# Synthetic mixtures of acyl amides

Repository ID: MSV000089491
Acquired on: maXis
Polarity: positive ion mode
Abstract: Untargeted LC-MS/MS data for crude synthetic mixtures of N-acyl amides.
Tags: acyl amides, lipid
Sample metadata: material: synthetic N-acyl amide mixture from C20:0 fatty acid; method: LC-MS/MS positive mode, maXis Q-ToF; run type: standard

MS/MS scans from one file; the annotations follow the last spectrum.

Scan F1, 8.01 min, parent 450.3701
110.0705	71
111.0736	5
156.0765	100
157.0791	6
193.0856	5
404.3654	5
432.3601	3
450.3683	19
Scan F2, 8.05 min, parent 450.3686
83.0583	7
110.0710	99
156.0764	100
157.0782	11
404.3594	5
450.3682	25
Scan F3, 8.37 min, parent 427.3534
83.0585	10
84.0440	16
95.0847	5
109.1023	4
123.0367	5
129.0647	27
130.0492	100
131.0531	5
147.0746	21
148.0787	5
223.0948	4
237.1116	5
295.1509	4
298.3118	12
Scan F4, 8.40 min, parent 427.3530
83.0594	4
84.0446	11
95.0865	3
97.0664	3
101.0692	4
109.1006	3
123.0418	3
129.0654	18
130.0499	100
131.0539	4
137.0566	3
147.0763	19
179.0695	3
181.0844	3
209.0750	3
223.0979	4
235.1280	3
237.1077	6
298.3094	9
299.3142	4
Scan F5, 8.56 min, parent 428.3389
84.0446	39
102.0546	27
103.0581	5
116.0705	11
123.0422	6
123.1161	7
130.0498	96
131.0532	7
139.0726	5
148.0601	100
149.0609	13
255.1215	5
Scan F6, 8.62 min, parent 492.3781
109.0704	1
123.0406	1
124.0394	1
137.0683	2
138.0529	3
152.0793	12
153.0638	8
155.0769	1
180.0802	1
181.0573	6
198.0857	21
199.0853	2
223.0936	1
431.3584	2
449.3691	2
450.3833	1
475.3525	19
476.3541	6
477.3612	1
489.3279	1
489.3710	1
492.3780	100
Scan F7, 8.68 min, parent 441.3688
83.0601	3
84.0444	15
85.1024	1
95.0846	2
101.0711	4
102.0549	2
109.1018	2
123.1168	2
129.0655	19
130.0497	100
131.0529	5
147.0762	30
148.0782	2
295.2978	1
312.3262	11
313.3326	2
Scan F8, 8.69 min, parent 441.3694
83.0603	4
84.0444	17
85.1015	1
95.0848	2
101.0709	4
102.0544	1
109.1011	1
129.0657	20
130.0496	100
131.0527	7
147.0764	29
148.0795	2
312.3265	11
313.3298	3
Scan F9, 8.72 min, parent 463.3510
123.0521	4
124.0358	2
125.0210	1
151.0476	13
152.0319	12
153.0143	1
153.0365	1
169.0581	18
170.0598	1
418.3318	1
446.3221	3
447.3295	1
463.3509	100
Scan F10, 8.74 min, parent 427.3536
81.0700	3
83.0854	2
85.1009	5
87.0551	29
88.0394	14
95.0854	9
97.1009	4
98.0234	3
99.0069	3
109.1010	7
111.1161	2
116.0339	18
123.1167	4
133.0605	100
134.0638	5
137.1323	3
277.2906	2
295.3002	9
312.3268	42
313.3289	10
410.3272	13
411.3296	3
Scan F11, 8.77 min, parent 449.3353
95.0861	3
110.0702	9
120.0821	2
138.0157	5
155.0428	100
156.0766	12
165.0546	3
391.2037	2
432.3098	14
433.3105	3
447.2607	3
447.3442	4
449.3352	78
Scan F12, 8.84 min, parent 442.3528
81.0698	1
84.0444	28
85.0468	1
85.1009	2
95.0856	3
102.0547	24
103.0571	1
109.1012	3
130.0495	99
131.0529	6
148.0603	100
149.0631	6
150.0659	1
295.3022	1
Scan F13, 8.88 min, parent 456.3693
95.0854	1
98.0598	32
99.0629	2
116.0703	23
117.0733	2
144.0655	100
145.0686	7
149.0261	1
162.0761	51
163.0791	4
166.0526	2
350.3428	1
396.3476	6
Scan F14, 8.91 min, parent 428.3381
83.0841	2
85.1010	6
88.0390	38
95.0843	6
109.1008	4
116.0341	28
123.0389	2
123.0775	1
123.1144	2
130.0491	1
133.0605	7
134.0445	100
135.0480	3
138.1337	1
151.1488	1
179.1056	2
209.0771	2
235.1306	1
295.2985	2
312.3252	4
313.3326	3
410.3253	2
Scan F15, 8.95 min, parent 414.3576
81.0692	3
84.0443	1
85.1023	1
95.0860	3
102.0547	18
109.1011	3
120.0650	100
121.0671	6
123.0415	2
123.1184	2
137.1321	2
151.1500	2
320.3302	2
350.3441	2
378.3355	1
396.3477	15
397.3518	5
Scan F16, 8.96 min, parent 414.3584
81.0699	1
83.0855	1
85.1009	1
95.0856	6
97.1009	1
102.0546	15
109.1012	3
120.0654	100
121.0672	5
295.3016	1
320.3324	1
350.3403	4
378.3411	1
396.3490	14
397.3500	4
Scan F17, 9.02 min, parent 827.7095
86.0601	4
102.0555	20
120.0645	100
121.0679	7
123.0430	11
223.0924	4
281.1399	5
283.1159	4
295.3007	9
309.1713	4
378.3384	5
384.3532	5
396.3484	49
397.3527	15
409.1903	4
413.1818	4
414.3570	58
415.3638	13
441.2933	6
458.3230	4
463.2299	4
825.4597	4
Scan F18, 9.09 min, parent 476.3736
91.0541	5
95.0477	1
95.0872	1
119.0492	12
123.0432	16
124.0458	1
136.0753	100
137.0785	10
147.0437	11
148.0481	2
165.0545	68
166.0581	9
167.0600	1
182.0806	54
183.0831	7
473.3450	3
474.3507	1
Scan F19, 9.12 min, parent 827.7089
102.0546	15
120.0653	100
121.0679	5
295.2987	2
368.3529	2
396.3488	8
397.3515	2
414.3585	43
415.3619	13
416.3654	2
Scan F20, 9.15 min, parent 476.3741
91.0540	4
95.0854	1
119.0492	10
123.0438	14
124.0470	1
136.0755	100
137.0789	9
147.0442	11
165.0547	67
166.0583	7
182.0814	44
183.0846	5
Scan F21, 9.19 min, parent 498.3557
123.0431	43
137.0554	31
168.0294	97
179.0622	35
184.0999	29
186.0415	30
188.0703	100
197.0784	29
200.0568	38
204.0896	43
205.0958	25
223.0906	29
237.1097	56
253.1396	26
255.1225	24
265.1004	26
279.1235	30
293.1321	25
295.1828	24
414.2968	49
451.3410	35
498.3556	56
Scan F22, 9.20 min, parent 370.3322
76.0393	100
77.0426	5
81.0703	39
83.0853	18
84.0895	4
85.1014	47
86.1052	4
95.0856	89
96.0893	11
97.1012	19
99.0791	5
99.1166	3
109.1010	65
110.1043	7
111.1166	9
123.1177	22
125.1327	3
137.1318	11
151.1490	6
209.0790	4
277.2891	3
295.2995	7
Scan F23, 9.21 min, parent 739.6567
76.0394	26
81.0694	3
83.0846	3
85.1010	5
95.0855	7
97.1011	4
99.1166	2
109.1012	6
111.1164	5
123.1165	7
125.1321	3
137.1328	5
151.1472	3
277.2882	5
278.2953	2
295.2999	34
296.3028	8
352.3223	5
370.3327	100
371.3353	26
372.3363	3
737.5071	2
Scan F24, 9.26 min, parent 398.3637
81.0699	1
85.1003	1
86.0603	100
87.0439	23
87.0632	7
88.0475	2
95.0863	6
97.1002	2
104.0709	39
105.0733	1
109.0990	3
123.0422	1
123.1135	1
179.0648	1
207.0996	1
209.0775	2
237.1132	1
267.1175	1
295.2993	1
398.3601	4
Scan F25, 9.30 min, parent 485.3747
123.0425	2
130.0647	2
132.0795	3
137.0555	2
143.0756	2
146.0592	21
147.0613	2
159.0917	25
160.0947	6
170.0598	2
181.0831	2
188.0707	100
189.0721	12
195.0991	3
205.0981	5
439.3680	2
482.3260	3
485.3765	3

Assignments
F1 (450.3701): [M+H]+, C26H47N3O3, CCCCCCCCCCCCCCCCCCCC(=O)NC(Cc1ncc[nH]1)C(=O)O, His-C20:0 [level 2] The spectrum does not place double bonds or branches.
Peaks: 110.0705 = C5H8N3+; 156.0765 = C6H10N3O2+; 450.3683 = precursor
F2 (450.3686): [M+H]+, C26H47N3O3, CCCCCCCCCCCCCCCCCCCC(=O)NC(Cc1ncc[nH]1)C(=O)O, His-C20:0 [level 2] Chain isomers are possible.
Peaks: 110.0710 = C5H8N3+; 156.0764 = C6H10N3O2+; 450.3682 = precursor
F3 (427.3534): [M+H]+ of C24H46N2O4; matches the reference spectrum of CCCCCCCCCCCCCCCCCCC(=O)NC(CCC(N)=O)C(=O)O. Chain, branch and double-bond positions are not determined.
Peaks: 84.0440 = C4H6NO+; 95.0847 = C7H11+; 129.0647 = C5H9N2O2+; 130.0492 = C5H8NO3+
F4 (427.3530): C24H47N2O4+; most likely C24H46N2O4 as [M+H]+. No structure assigned. Likely class: Carboxylic acids and derivatives.
Peaks: 84.0446 = C4H6NO+; 129.0654 = C5H9N2O2+; 130.0499 = C5H8NO3+; 147.0763 = C5H11N2O3+; 298.3094 = C19H40NO+
Structure candidates for C24H46N2O4 [M+H]+, most likely first: 5-amino-2-(nonadecanoylamino)-5-oxopentanoic acid, CCCCCCCCCCCCCCCCCCC(=O)NC(CCC(N)=O)C(=O)O (in silico): 0.12; other: 0.88
F5 (428.3389): Level 2: Glu-C19:0 | C24H45NO5 | [M+H]+ | CCCCCCCCCCCCCCCCCCC(=O)NC(CCC(=O)O)C(=O)O Chain isomers are possible.
Peaks: 84.0446 = C4H6NO+; 102.0546 = C4H8NO2+; 123.1161 = C9H15+; 130.0498 = C5H8NO3+; 148.0601 = C5H10NO4+
F6 (492.3781): C26H51N3NaO4+; most likely C26H51N3O4 as [M+Na]+. No structure assigned. (p = 0.96).
Peaks: 137.0683 = C5H10N2NaO+; 138.0529 = C5H9NNaO2+; 152.0793 = C5H11N3NaO+; 153.0638 = C5H10N2NaO2+; 181.0573 = C6H10N2NaO3+; 449.3691 = C25H50N2NaO3+ (loss of HNCO); 492.3780 = precursor
Structure candidates for C26H51N3O4 [M+Na]+, most likely first: Citrulline-C20:0, CCCCCCCCCCCCCCCCCCCC(=O)NC(CCCNC(N)=O)C(=O)O (in silico): 0.12; other: 0.88
F7 (441.3688): C25H48N2O4, [M+H]+, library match (level 2). SMILES CCCCCCCCCCCCCCCCCCCC(=O)NC(CCC(N)=O)C(=O)O Branching and double-bond position are not determined by this spectrum.
Peaks: 83.0601 = C4H7N2+; 84.0444 = C4H6NO+; 95.0846 = C7H11+; 101.0711 = C4H9N2O+; 102.0549 = C4H8NO2+; 109.1018 = C8H13+; 123.1168 = C9H15+; 129.0655 = C5H9N2O2+; 130.0497 = C5H8NO3+; 147.0762 = C5H11N2O3+; 312.3262 = C20H42NO+
F8 (441.3694): [M+H]+ of C25H48N2O4; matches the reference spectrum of CCCCCCCCCCCCCCCCCCCC(=O)NC(CCC(N)=O)C(=O)O. Chain isomers are possible.
Peaks: 83.0603 = C4H7N2+; 84.0444 = C4H6NO+; 85.1015 = C6H13+; 95.0848 = C7H11+; 101.0709 = C4H9N2O+; 102.0544 = C4H8NO2+; 109.1011 = C8H13+; 129.0657 = C5H9N2O2+; 130.0496 = C5H8NO3+; 147.0764 = C5H11N2O3+; 312.3265 = C20H42NO+
F9 (463.3510): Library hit: CCCCCCCCCCCCCCCCCCCC(=O)NC(CCC(N)=O)C(=O)O; C25H48N2O4; [M+Na]+. Chain, branch and double-bond positions are not determined.
Peaks: 124.0358 = C4H7NNaO2+; 151.0476 = C5H8N2NaO2+; 152.0319 = C5H7NNaO3+; 169.0581 = C5H10N2NaO3+; 463.3509 = precursor
F10 (427.3536): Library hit: Asn-C20:0; C24H46N2O4; [M+H]+; CCCCCCCCCCCCCCCCCCCC(=O)NC(CC(N)=O)C(=O)O. Chain isomers are possible.
Peaks: 81.0700 = C6H9+; 83.0854 = C6H11+; 85.1009 = C6H13+; 87.0551 = C3H7N2O+; 88.0394 = C3H6NO2+; 95.0854 = C7H11+; 97.1009 = C7H13+; 98.0234 = C4H4NO2+; 99.0069 = C4H3O3+; 109.1010 = C8H13+; 111.1161 = C8H15+; 116.0339 = C4H6NO3+; 123.1167 = C9H15+; 133.0605 = C4H9N2O3+; 137.1323 = C10H17+
F11 (449.3353): C24H46N2NaO4+; most likely C24H46N2O4 as [M+Na]+. No structure assigned. Another ion of the same compound would help confirm this. (p = 0.92).
Peaks: 138.0157 = C4H5NNaO3+; 155.0428 = C4H8N2NaO3+; 449.3352 = precursor
F12 (442.3528): C25H47NO5, [M+H]+, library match (level 2). SMILES CCCCCCCCCCCCCCCCCCCC(=O)NC(CCC(=O)O)C(=O)O Branching and double-bond position are not determined by this spectrum.
Peaks: 81.0698 = C6H9+; 84.0444 = C4H6NO+; 85.1009 = C6H13+; 95.0856 = C7H11+; 102.0547 = C4H8NO2+; 109.1012 = C8H13+; 130.0495 = C5H8NO3+; 148.0603 = C5H10NO4+
F13 (456.3693): aminoadipic-acid-C20:0, C26H49NO5, [M+H]+, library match (level 2). SMILES CCCCCCCCCCCCCCCCCCCC(=O)NC(CCCC(=O)O)C(=O)O Branching and double-bond position are not determined by this spectrum.
Peaks: 95.0854 = C7H11+; 98.0598 = C5H8NO+; 116.0703 = C5H10NO2+; 144.0655 = C6H10NO3+; 162.0761 = C6H12NO4+; 396.3476 = C24H46NO3+ (loss of C2H4O2)
F14 (428.3381): Ion formula C24H46NO5+; adduct and structure open. Likely class: Carboxylic acids and derivatives.
Peaks: 85.1010 = C6H13+; 88.0390 = C3H6NO2+; 116.0341 = C4H6NO3+; 134.0445 = C4H8NO4+; 312.3252 = C20H42NO+
F15 (414.3576): Ion formula C24H48NO4+; adduct and structure open.
Peaks: 102.0547 = C4H8NO2+; 120.0650 = C4H10NO3+; 396.3477 = C24H46NO3+ (loss of H2O)
F16 (414.3584): Ion formula C24H48NO4+; adduct and structure open.
Peaks: 95.0856 = C7H11+; 102.0546 = C4H8NO2+; 120.0654 = C4H10NO3+
F17 (827.7095): Ion formula C48H95N2O8+; adduct and structure open.
Peaks: 102.0555 = C4H8NO2+; 120.0645 = C4H10NO3+; 223.0924 = C7H15N2O6+; 396.3484 = C27H44N2+•; 414.3570 = C24H48NO4+
F18 (476.3736): [M+H]+ of C29H49NO4; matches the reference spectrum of C(CCCCCCCCCCCCCCCCC)CC(=O)NC(Cc1ccc(O)cc1)C(=O)O. Chain, branch and double-bond positions are not determined.
Peaks: 91.0541 = C7H7+; 119.0492 = C8H7O+; 136.0753 = C8H10NO+; 147.0437 = C9H7O2+; 165.0545 = C9H9O3+; 182.0806 = C9H12NO3+
F19 (827.7089): Ion formula C48H95N2O8+; adduct and structure open.
Peaks: 102.0546 = C4H8NO2+; 120.0653 = C4H10NO3+; 414.3585 = C27H46N2O+•
Structure candidates for C24H47NO4 [2M+H]+, most likely first: 3-hydroxy-2-(icosanoylamino)butanoic acid, CCCCCCCCCCCCCCCCCCCC(=O)NC(C(=O)O)C(C)O (in silico): 0.13; 4-hydroxy-2-(icosanoylamino)butanoic acid, CCCCCCCCCCCCCCCCCCCC(=O)NC(CCO)C(=O)O (in silico): 0.06; other: 0.81
F20 (476.3741): C29H49NO4, [M+H]+, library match (level 2). SMILES C(CCCCCCCCC)CCCCCCCCCC(=O)NC(Cc1ccc(O)cc1)C(=O)O Chain, branch and double-bond positions are not determined.
Peaks: 91.0540 = C7H7+; 95.0854 = C7H11+; 119.0492 = C8H7O+; 136.0755 = C8H10NO+; 147.0442 = C9H7O2+; 165.0547 = C9H9O3+; 182.0814 = C9H12NO3+
F21 (498.3557): Not annotated.
F22 (370.3322): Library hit: Gly-C20:0; C22H43NO3; [M+H]+; C(=O)(CCCCCCCCCCCCCCCCCCC)NCC(=O)O. Chain isomers are possible.
Peaks: 76.0393 = C2H6NO2+; 81.0703 = C6H9+; 83.0853 = C6H11+; 85.1014 = C6H13+; 95.0856 = C7H11+; 97.1012 = C7H13+; 109.1010 = C8H13+; 111.1166 = C8H15+; 125.1327 = C9H17+; 137.1318 = C10H17+; 277.2891 = C20H37+ (loss of C2H7NO3); 295.2995 = C20H39O+ (loss of C2H5NO2)
F23 (739.6567): Ion formula C44H87N2O6+; adduct and structure open.
Peaks: 76.0394 = C2H6NO2+; 85.1010 = C6H13+; 95.0855 = C7H11+; 109.1012 = C8H13+; 111.1164 = C8H15+; 123.1165 = C9H15+; 137.1328 = C10H17+; 277.2882 = C20H37+; 295.2999 = C20H39O+; 370.3327 = C25H42N2+•
F24 (398.3637): Ion formula C24H48NO3+; adduct and structure open. (p = 1.00).
Peaks: 86.0603 = C4H8NO+; 87.0439 = C4H7O2+; 95.0863 = C7H11+; 104.0709 = C4H10NO2+; 398.3601 = precursor
F25 (485.3747): Level 2: C30H48N2O3 | [M+H]+ | CCCCCCCCCCCCCCCCCCC(=O)NC(Cc1c[nH]c2ccccc12)C(=O)O Chain, branch and double-bond positions are not determined.
Peaks: 130.0647 = C9H8N+; 146.0592 = C9H8NO+; 159.0917 = C10H11N2+; 170.0598 = C11H8NO+; 188.0707 = C11H10NO2+; 439.3680 = C29H47N2O+ (loss of CH2O2); 485.3765 = precursor
